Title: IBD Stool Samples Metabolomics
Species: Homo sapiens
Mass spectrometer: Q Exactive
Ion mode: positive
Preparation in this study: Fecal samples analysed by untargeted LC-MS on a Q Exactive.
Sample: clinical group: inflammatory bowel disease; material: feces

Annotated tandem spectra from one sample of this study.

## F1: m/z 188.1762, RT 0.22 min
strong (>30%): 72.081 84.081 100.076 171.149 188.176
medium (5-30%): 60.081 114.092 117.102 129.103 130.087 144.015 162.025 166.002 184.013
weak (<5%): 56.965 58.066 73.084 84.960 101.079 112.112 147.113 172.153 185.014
[M+H]+ of N1-Acetylspermidine (C9H21N3O); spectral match. C(CCCN)NCCCNC(C)=O.
Assigned peaks: 58.066 C3H8N+ (loss of C6H14N2O); 60.081 C3H10N+ (loss of C6H12N2O); 72.081 C4H10N+ (loss of C5H12N2O); 84.081 C5H10N+ (loss of C4H12N2O); 100.076 C5H10NO+ (loss of C4H12N2); 112.112 C7H14N+ (loss of C2H8N2O); 114.092 C6H12NO+ (loss of C3H10N2); 117.102 C5H13N2O+ (loss of C4H9N); 129.103 C6H13N2O+ (loss of C3H9N); 171.149 C9H19N2O+ (loss of NH3); 188.176 precursor

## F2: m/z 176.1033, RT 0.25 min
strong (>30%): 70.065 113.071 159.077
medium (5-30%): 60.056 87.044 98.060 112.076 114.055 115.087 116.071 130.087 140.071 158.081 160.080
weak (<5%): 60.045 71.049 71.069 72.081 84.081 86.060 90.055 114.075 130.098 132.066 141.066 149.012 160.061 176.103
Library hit: Citrulline; C6H13N3O3; [M+H]+; NC(=O)NCCCC(N)C(=O)O.
Assigned peaks: 70.065 C4H8N+ (loss of C2H6N2O3); 86.060 C4H8NO+ (loss of C2H6N2O2); 113.071 C5H9N2O+ (loss of CH5NO2); 114.055 C5H8NO2+ (loss of CH6N2O); 115.087 C5H11N2O+ (loss of CH3NO2); 116.071 C5H10NO2+ (loss of CH4N2O); 130.098 C5H12N3O+ (loss of CH2O2); 141.066 C6H9N2O2+ (loss of H2O + NH3); 159.077 C6H11N2O3+ (loss of NH3); 176.103 precursor

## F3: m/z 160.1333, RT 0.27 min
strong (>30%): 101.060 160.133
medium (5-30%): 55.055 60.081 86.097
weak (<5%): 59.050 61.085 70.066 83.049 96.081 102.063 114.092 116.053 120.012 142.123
Composition C8H18NO2+; not identified further. Estimated probability 1.00.
Assigned peaks: 55.055 C4H7+ (loss of C4H11NO2); 60.081 C3H10N+ (loss of C5H8O2); 83.049 C5H7O+ (loss of C3H11NO); 86.097 C5H12N+ (loss of C3H6O2); 101.060 C5H9O2+ (loss of C3H9N); 142.123 C8H16NO+ (loss of H2O); 160.133 precursor

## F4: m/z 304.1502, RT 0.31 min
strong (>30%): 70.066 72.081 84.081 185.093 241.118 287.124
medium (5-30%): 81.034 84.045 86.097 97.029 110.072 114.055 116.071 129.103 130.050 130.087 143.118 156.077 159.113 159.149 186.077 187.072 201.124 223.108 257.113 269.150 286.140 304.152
Likely formula C12H21N3O6 ([M+H]+, ion C12H22N3O6+). Estimated probability 0.96.
Assigned peaks: 70.066 C4H8N+; 72.081 C4H10N+; 81.034 C5H5O+; 84.045 C4H6NO+; 84.081 C5H10N+; 86.097 C5H12N+; 97.029 C5H5O2+; 110.072 C5H8N3+ (loss of C7H14O6); 114.055 C5H8NO2+ (loss of C7H14N2O4); 116.071 C5H10NO2+ (loss of C7H12N2O4); 129.103 C6H13N2O+ (loss of C6H9NO5); 130.050 C5H8NO3+ (loss of C7H14N2O3); 130.087 C6H12NO2+ (loss of C6H10N2O4); 143.118 C7H15N2O+ (loss of C5H7NO5); 156.077 C6H10N3O2+ (loss of C6H12O4); 159.113 C7H15N2O2+ (loss of C5H7NO4); 159.149 C8H19N2O+ (loss of C4H3NO5); 185.093 C8H13N2O3+ (loss of C4H9NO3); 186.077 C8H12NO4+ (loss of C4H10N2O2); 187.072 C7H11N2O4+ (loss of C5H11NO2); 201.124 C9H17N2O3+ (loss of C3H5NO3); 223.108 C11H15N2O3+ (loss of CH7NO3); 241.118 C11H17N2O4+ (loss of CH5NO2); 257.113 C11H17N2O5+ (loss of CH5NO); 286.140 C12H20N3O5+ (loss of H2O); 287.124 C12H19N2O6+ (loss of NH3); 304.152 precursor

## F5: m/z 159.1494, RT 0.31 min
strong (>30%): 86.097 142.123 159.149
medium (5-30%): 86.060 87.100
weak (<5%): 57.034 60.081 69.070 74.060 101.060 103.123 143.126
[M+H]+ of C3:0 Cadaverine (C8H18N2O); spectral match. CCC(=O)NCCCCCN.
Assigned peaks: 57.034 C3H5O+ (loss of C5H14N2); 60.081 C3H10N+ (loss of C5H9NO); 69.070 C5H9+ (loss of C3H10N2O); 74.060 C3H8NO+ (loss of C5H11N); 86.060 C4H8NO+ (loss of C4H11N); 86.097 C5H12N+ (loss of C3H7NO); 103.123 C5H15N2+ (loss of C3H4O); 142.123 C8H16NO+ (loss of NH3); 159.149 precursor
